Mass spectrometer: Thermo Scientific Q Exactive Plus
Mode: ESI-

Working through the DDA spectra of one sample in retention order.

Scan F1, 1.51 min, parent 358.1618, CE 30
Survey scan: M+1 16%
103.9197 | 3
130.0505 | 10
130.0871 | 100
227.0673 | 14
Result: C15H24N3O7-; most likely C15H25N3O7 as [M-H]-. No structure assigned. (p = 0.86).
Peak formulas, by exact mass: 130.0505 C5H8NO3-; 130.0871 C6H12NO2-; 227.0673 C9H11N2O5-

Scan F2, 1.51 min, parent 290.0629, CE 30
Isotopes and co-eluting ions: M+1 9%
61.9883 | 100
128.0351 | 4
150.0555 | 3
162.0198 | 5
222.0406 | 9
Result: Precursor ion composition C9H12N3O8-; no structure assigned.

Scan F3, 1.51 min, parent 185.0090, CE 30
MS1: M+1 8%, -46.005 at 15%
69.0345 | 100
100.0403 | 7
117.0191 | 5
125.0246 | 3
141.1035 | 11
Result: Ion formula C7H5O6-; adduct and structure open. (p = 0.99).
Peak formulas, by exact mass: 69.0345 C4H5O-

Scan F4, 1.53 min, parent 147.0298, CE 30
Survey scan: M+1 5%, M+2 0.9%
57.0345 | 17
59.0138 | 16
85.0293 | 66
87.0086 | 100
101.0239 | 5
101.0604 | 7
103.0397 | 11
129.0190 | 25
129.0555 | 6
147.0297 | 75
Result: Ion formula C5H7O5-; adduct and structure open. (p = 1.00).
Peak formulas, by exact mass: 57.0345 C3H5O- (loss of C2H2O4); 59.0138 C2H3O2- (loss of C3H4O3); 85.0293 C4H5O2- (loss of CH2O3); 87.0086 C3H3O3- (loss of C2H4O2); 101.0239 C4H5O3- (loss of CH2O2); 103.0397 C4H7O3- (loss of CO2); 129.0190 C5H5O4- (loss of H2O); 147.0297 precursor

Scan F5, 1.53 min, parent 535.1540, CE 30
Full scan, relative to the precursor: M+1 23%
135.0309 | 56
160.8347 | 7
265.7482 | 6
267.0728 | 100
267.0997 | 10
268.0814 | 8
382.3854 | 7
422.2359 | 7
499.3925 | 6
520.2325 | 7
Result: Ion formula C20H23N8O10-; adduct and structure open. Class: Purine nucleosides. (p = 0.99).
Peak formulas, by exact mass: 135.0309 C5H3N4O-; 267.0728 C10H11N4O5-; 267.0997 C13H11N6O-; 268.0814 C12H14NO6-

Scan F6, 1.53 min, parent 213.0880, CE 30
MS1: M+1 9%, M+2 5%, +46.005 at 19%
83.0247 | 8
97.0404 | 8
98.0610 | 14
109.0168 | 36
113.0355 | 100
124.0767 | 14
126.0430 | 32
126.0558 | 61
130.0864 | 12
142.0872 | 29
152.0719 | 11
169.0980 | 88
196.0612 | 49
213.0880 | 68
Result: Ion formula C9H13N2O4-; adduct and structure open. Class: Carboxylic acids and derivatives. (p = 0.98).
Peak formulas, by exact mass: 83.0247 C3H3N2O-; 97.0404 C4H5N2O-; 98.0610 C5H8NO-; 109.0168 C5H3NO2-•; 113.0355 C4H5N2O2-; 124.0767 C7H10NO- (loss of C2H3NO3); 126.0430 C5H6N2O2-•; 126.0558 C6H8NO2- (loss of C3H5NO2); 130.0864 C6H12NO2- (loss of C3HNO2); 142.0872 C7H12NO2- (loss of C2HNO2); 152.0719 C8H10NO2- (loss of CH3NO2); 169.0980 C8H13N2O2- (loss of CO2); 196.0612 C9H10NO4- (loss of NH3); 213.0880 precursor

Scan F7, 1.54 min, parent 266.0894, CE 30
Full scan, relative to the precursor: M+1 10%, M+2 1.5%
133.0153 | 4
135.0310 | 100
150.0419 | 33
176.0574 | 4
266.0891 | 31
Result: Ion formula C10H12N5O4-; adduct and structure open. Class: Purine nucleosides. (p = 1.00).
Peak formulas, by exact mass: 135.0310 C5H3N4O-; 150.0419 C5H4N5O-; 266.0891 precursor

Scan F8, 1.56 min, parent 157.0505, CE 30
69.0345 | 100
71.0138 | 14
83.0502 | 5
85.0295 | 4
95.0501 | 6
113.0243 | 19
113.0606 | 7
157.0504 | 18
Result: Ion formula C7H9O4-; adduct and structure open. (p = 1.00).
Peak formulas, by exact mass: 69.0345 C4H5O- (loss of C3H4O3); 71.0138 C3H3O2- (loss of C4H6O2); 83.0502 C5H7O- (loss of C2H2O3); 85.0295 C4H5O2- (loss of C3H4O2); 95.0501 C6H7O- (loss of CH2O3); 113.0243 C5H5O3- (loss of C2H4O); 113.0606 C6H9O2- (loss of CO2); 157.0504 precursor

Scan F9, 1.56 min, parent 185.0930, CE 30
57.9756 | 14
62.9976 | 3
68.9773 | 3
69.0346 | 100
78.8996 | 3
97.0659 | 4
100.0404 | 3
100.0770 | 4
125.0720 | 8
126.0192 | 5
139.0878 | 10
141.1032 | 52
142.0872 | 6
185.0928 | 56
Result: Ion formula C8H13N2O3-; adduct and structure open. (p = 0.99).
Peak formulas, by exact mass: 69.0346 C4H5O-; 97.0659 C6H9O- (loss of C2H4N2O2); 100.0770 C5H10NO- (loss of C3H3NO2); 125.0720 C6H9N2O- (loss of C2H4O2); 126.0192 C5H4NO3- (loss of C3H9N); 139.0878 C7H11N2O- (loss of CH2O2); 141.1032 C7H13N2O- (loss of CO2); 142.0872 C7H12NO2- (loss of HNCO); 185.0928 precursor

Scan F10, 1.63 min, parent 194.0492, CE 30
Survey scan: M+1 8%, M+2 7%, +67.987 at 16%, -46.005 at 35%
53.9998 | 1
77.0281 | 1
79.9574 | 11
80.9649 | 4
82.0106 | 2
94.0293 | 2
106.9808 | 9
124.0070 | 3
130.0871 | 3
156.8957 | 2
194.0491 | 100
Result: Ion formula C6H12NO4S-; adduct and structure open. (p = 1.00).
Peak formulas, by exact mass: 80.9649 HO3S-; 94.0293 C5H4NO-; 106.9808 C2H3O3S- (loss of C4H9NO); 124.0070 C2H6NO3S- (loss of C4H6O); 130.0871 C6H12NO2- (loss of O2S); 194.0491 precursor

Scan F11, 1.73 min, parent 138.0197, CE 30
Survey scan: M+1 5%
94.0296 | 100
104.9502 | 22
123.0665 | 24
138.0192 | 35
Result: C6H4NO3-; most likely C6H5NO3 as [M-H]-. No structure assigned. (p = 0.92).
Peak formulas, by exact mass: 94.0296 C5H4NO- (loss of CO2); 138.0192 precursor
Structure candidates for C6H5NO3 [M-H]-, most likely first: 6-hydroxynicotinate, O=C(O)c1ccc(=O)[nH]c1 (0.36); 3-hydroxypicolinic acid, O=C(O)c1ncccc1O (0.10); 2-oxo-1H-pyridine-3-carboxylic acid, O=C(O)c1ccc[nH]c1=O (0.06); not listed (0.48)

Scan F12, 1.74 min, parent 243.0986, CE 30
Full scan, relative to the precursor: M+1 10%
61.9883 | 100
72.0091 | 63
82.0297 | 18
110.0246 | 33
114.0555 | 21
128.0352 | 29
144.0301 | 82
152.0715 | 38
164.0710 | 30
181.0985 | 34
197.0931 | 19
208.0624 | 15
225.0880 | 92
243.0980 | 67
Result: Ion formula C10H15N2O5-; adduct and structure open. Class: Carboxylic acids and derivatives. (p = 0.99).
Peak formulas, by exact mass: 72.0091 C2H2NO2-; 82.0297 C4H4NO-; 110.0246 C5H4NO2-; 114.0555 C5H8NO2-; 128.0352 C5H6NO3-; 144.0301 C5H6NO4- (loss of C5H9NO); 152.0715 C8H10NO2- (loss of C2H5NO3); 164.0710 C9H10NO2- (loss of CH5NO3); 181.0985 C9H13N2O2- (loss of CH2O3); 197.0931 C9H13N2O3- (loss of CH2O2); 225.0880 C10H13N2O4- (loss of H2O); 243.0980 precursor
